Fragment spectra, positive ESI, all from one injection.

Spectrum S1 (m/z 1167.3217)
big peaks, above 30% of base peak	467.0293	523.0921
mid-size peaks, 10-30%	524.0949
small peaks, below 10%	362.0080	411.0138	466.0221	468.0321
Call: No annotation. RT 5.4 min.

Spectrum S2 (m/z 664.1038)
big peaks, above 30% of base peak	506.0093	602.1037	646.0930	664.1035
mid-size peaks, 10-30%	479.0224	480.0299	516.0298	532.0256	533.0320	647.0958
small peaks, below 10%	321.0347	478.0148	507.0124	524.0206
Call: Formula only (level 4): ion C26H32BrFNO13+; adduct uncertain. RT 5.8 min.
Peak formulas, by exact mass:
478.0148: C17H18BrFNO9+
506.0093: C18H18BrFNO10+
524.0206: C18H20BrFNO11+
602.1037: C25H30BrFNO10+ (CH2O3 lost)
646.0930: C26H30BrFNO12+ (H2O lost)
664.1035: C26H32BrFNO13+ (precursor)

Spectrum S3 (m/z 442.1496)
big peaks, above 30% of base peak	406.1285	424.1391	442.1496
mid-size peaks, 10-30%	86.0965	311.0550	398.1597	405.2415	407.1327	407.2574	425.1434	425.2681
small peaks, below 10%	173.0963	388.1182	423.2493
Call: Likely formula C23H23NO8 ([M+H]+, ion C23H24NO8+). RT 5.4 min.
Peak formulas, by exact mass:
86.0965: C5H12N+
173.0963: C12H13O+
311.0550: C17H11O6+
388.1182: C23H18NO5+ (3 H2O lost)
398.1597: C22H24NO6+ (CO2 lost)
406.1285: C23H20NO6+ (2 H2O lost)
424.1391: C23H22NO7+ (H2O lost)
442.1496: C23H24NO8+ (precursor)

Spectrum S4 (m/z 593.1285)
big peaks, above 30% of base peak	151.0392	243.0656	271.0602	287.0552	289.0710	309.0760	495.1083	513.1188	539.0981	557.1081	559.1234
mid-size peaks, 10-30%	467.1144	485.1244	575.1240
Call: Likely formula C30H24O13 ([M+H]+, ion C30H25O13+). RT 5.3 min.
Peak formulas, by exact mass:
151.0392: C8H7O3+
243.0656: C14H11O4+
271.0602: C15H11O5+
287.0552: C15H11O6+
289.0710: C15H13O6+
309.0760: C18H13O5+
467.1144: C28H19O7+
485.1244: C28H21O8+
495.1083: C29H19O8+ (CH6O5 lost)
513.1188: C29H21O9+ (CH4O4 lost)
539.0981: C30H19O10+ (3 H2O lost)
557.1081: C30H21O11+ (2 H2O lost)

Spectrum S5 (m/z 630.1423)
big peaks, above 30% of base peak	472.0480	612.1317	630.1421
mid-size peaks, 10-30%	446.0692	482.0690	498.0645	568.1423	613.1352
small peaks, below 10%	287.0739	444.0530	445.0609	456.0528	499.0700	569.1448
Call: Formula only (level 4): C27H31BrF3N3O6, [M+H]+. RT 5.4 min.
Peak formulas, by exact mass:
287.0739: C10H14F3O6+
444.0530: C18H18BrF3N3O2+
456.0528: C19H18BrF3N3O2+
472.0480: C19H18BrF3N3O3+
498.0645: C21H20BrF3N3O3+
568.1423: C26H30BrF3N3O3+ (CH2O3 lost)
612.1317: C27H30BrF3N3O5+ (H2O lost)
630.1421: C27H32BrF3N3O6+ (precursor)

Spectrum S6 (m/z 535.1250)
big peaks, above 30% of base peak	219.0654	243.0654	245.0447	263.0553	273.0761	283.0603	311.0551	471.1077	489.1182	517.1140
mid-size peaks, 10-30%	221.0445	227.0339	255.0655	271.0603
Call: Likely formula C28H22O11 ([M+H]+, ion C28H23O11+). RT 5.2 min.
Peak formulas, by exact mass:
219.0654: C12H11O4+
221.0445: C11H9O5+
227.0339: C13H7O4+
243.0654: C14H11O4+
245.0447: C13H9O5+
255.0655: C15H11O4+
263.0553: C13H11O6+
271.0603: C15H11O5+
273.0761: C15H13O5+
283.0603: C16H11O5+
311.0551: C17H11O6+
471.1077: C27H19O8+ (CH2O2 + H2O lost)
489.1182: C27H21O9+ (CH2O2 lost)
517.1140: C28H21O10+ (H2O lost)
Ranked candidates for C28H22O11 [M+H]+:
ustilaginoidin I, Cc1cc(=O)c2c(O)c3c(cc2o1)C(c1c(O)cc(O)c2c(O)c4c(cc12)OC(CO)CC4=O)C(O)=CC3O (18%)
something else (82%)

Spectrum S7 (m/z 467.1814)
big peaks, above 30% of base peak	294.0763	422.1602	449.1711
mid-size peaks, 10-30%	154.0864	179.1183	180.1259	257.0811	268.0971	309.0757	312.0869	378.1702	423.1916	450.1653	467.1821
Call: Ion formula probably C25H27N2O7+. RT 5.1 min.
Peak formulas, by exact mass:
154.0864: C8H12NO2+
179.1183: C10H15N2O+
180.1259: C10H16N2O+•
257.0811: C15H13O4+
268.0971: C16H14NO3+
294.0763: C17H12NO4+
309.0757: C18H13O5+
312.0869: C17H14NO5+
378.1702: C23H24NO4+ (C2H3NO3 lost)
422.1602: C24H24NO6+ (CH3NO lost)
423.1916: C24H27N2O5+ (CO2 lost)
449.1711: C25H25N2O6+ (H2O lost)
467.1821: C25H27N2O7+ (precursor)

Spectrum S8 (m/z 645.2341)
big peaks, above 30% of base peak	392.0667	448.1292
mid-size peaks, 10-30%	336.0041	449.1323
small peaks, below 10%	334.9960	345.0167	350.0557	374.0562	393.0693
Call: No confident match or formula. RT 5.7 min.

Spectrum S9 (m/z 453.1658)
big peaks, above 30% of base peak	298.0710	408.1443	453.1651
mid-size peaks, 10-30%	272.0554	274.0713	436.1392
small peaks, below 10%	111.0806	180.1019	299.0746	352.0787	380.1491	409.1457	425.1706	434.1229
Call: The ion is C24H25N2O7+. RT 5.6 min.
Peak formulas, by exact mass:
111.0806: C7H11O+
180.1019: C10H14NO2+
272.0554: C14H10NO5+
274.0713: C14H12NO5+
298.0710: C16H12NO5+
380.1491: C22H22NO5+ (C2H3NO2 lost)
408.1443: C23H22NO6+ (CH3NO lost)
425.1706: C23H25N2O6+ (CO lost)
436.1392: C24H22NO7+ (NH3 lost)
453.1651: C24H25N2O7+ (precursor)

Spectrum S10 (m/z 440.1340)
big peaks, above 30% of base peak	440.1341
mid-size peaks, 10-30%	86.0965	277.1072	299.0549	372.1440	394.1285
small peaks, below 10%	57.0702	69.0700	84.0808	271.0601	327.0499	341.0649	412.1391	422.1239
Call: The ion is C23H22NO8+. RT 5.6 min.
Peak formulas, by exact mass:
57.0702: C4H9+
69.0700: C5H9+
84.0808: C5H10N+
86.0965: C5H12N+
271.0601: C15H11O5+
277.1072: C15H17O5+
299.0549: C16H11O6+
327.0499: C17H11O7+
341.0649: C18H13O7+ (C5H9NO lost)
394.1285: C22H20NO6+ (CH2O2 lost)
412.1391: C22H22NO7+ (CO lost)
422.1239: C23H20NO7+ (H2O lost)
440.1341: C23H22NO8+ (precursor)

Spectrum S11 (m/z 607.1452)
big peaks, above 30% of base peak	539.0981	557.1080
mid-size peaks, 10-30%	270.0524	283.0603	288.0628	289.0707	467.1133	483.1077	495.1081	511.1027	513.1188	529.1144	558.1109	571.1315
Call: Likely formula C31H26O13 ([M+H]+, ion C31H27O13+). RT 5.4 min.
Peak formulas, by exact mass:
270.0524: C15H10O5+•
283.0603: C16H11O5+
288.0628: C15H12O6+•
289.0707: C15H13O6+
467.1133: C28H19O7+
483.1077: C28H19O8+
495.1081: C29H19O8+
511.1027: C29H19O9+ (C2H8O4 lost)
513.1188: C29H21O9+ (C2H6O4 lost)
529.1144: C29H21O10+ (C2H6O3 lost)
539.0981: C30H19O10+ (CH8O3 lost)
557.1080: C30H21O11+ (CH6O2 lost)

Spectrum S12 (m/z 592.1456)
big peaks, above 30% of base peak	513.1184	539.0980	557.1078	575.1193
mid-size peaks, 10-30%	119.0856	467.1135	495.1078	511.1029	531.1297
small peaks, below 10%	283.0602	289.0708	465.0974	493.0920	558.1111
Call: Likely formula C30H22O12 ([M+NH4]+, ion C30H26NO12+). RT 5.1 min.
Peak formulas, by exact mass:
119.0856: C9H11+
283.0602: C16H11O5+
289.0708: C15H13O6+
465.0974: C28H17O7+
467.1135: C28H19O7+
493.0920: C29H17O8+ (CH9NO4 lost)
495.1078: C29H19O8+ (CH7NO4 lost)
511.1029: C29H19O9+ (CH7NO3 lost)
513.1184: C29H21O9+ (CH5NO3 lost)
531.1297: C29H23O10+ (CH3NO2 lost)
539.0980: C30H19O10+ (2 H2O + NH3 lost)
557.1078: C30H21O11+ (H2O + NH3 lost)
575.1193: C30H23O12+ (NH3 lost)

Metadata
Source: Alternaria
MS platform: Q Exactive
Material: fungal culture extract
Time: 3 weeks
Extract: ethyl acetate
Method: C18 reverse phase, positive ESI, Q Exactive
Project: Chemical and Genetic Fungal Diversity
